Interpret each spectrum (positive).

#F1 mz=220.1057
(90.9772, 649) (117.0425, 2568)(C5H6N2Na+) (133.0373, 10000)(C5H6N2NaO+ loss of C4H9NO) (146.0689, 8291)(C6H9N3Na+ loss of C3H6O2) (160.0846, 3779)(C7H11N3Na+ loss of C2H4O2) (161.0923, 1332) (176.0798, 535)(C7H11N3NaO+ loss of C2H4O) (176.1159, 1339)(C8H15N3Na+ loss of CO2) (216.9357, 734) (220.1059, 2974)(C9H15N3NaO2+ (precursor))
Assignment: C9H15N3NaO2+; most likely C9H15N3O2 as [M+Na]+. No structure assigned. Likely class: Carboxylic acids and derivatives. Estimated probability 0.99. It comes off at 0.9 min.
Possible structures for C9H15N3O2 [M+Na]+ (probability): Hercynine, C[N+](C)(C)C(Cc1cnc[nH]1)C(=O)[O-]: 35% | 2-[ethyl(methyl)amino]-3-(1H-imidazol-5-yl)propanoic acid, CCN(C)C(Cc1cnc[nH]1)C(=O)O: 10% | not listed: 55%

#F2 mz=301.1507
(70.0658, 10000)(C4H8N+) (116.0709, 4629)(C5H10NO2+) (124.0508, 677)(C5H6N3O+) (168.0770, 684)(C7H10N3O2+) (186.0874, 5762)(C7H12N3O3+) (238.1187, 2832)(C11H16N3O3+ loss of CH5NO2) (256.1292, 1118)(C11H18N3O4+ loss of CH3NO) (284.1242, 680)(C12H18N3O5+ loss of NH3) (301.1507, 5913)(C12H21N4O5+ (precursor))
Assignment: The ion is C12H21N4O5+. Estimated probability 0.99. It comes off at 0.9 min.

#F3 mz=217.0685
(116.0710, 837) (157.0109, 925)(C4H6NaO5+ loss of C3H8O) (167.0316, 8960) (185.0421, 2083)(C6H10NaO5+ loss of CH4O) (199.0576, 506)(C7H12NaO5+ loss of H2O) (217.0683, 10000)(C7H14NaO6+ (precursor))
Assignment: C7H14NaO6+; most likely C7H14O6 as [M+Na]+. No structure assigned. Estimated probability 0.93. It comes off at 0.9 min.

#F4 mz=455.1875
(60.0451, 873)(C2H6NO+) (70.0656, 422)(C4H8N+) (72.0450, 818)(C3H6NO+) (84.0449, 4131)(C4H6NO+) (96.0448, 649)(C5H6NO+) (98.0604, 782)(C5H8NO+) (126.0551, 7607)(C6H8NO2+) (138.0549, 10000)(C7H8NO2+) (144.0655, 2627)(C6H10NO3+) (162.0760, 6055)(C6H12NO4+) (168.0653, 2847)(C8H10NO3+) (180.0863, 979)(C6H14NO5+) (186.0760, 2411)(C8H12NO4+) (276.1078, 2158)(C11H18NO7+)
Assignment: (NAG)(MUR)-None, CC(=O)NC1C(OC2C(CO)OC(O)C(N)C2OC(C)C(=O)O)OC(CO)C(O)C1O or a close isomer (C17H30N2O12, [M+H]+). Likely class: Organooxygen compounds. Estimated probability 0.91. It comes off at 1.0 min.

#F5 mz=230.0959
(60.0815, 3088)(C3H10N+ protonated trimethylamine) (69.0579, 420) (127.0326, 10000)(C5H7N2S+) (186.1060, 3269)(C8H16N3S+ loss of CO2) (230.0970, 1019)(C9H16N3O2S+ (precursor))
Assignment: Level 2: Ergothioneine | C9H16N3O2S | [M]+ | C[N+](C)(C)C(Cc1c[nH]c(=S)[nH]1)C(=O)O. It comes off at 1.0 min.

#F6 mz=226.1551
(68.0500, 406)(C4H6N+) (88.1126, 3862)(C5H14N+) (95.0608, 10000)(C5H7N2+) (166.0080, 619) (180.0656, 560) (182.1653, 4421)(C10H20N3+ loss of CO2) (226.1552, 1111)(C11H20N3O2+ (precursor))
Assignment: The ion is C11H20N3O2+. Estimated probability 0.98. It comes off at 1.0 min.

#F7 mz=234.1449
(68.0500, 2025)(C4H6N+) (86.0606, 7085)(C4H8NO+) (86.0969, 1089)(C5H12N+) (87.1002, 930) (114.0551, 887)(C5H8NO2+) (131.1177, 482)(C6H15N2O+) (132.0658, 6055)(C5H10NO3+) (144.1020, 4292)(C7H14NO2+ loss of C2H6N2O2) (159.1130, 2173)(C7H15N2O2+ loss of C2H5NO2) (177.1234, 10000)(C7H17N2O3+ loss of C2H3NO) (224.2571, 444) (234.1463, 594)(C9H20N3O4+ (precursor))
Assignment: The ion is C9H20N3O4+. Likely class: Carboxylic acids and derivatives. Estimated probability 0.96. It comes off at 1.1 min.

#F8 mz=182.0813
(91.0547, 945)(C7H7+ loss of C2H5NO3) (95.0496, 471)(C6H7O+ loss of C3H5NO2) (119.0494, 2607)(C8H7O+ loss of CH5NO2) (123.0442, 4561)(C7H7O2+ loss of C2H5NO) (136.0758, 10000)(C8H10NO+ loss of CH2O2) (147.0441, 1849)(C9H7O2+ loss of H2O + NH3) (154.0727, 580) (159.0133, 1080) (165.0546, 3281)(C9H9O3+ loss of NH3) (182.0814, 492)(C9H12NO3+ (precursor))
Assignment: Tyrosine, C9H11NO3, [M+H]+, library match (level 2). SMILES NC(Cc1ccc(O)cc1)C(=O)O No standard was run, so an isomer is possible. It comes off at 1.2 min.

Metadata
Organism or sample type: Desmonostoc sp. PCC 7906
Acquired on: Q Exactive HF
Preparation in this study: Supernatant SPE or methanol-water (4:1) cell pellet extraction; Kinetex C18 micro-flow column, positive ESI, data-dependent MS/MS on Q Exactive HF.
Extract: methanol-water (4:1)
Method: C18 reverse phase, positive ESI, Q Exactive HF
Material: cell pellet
Dataset: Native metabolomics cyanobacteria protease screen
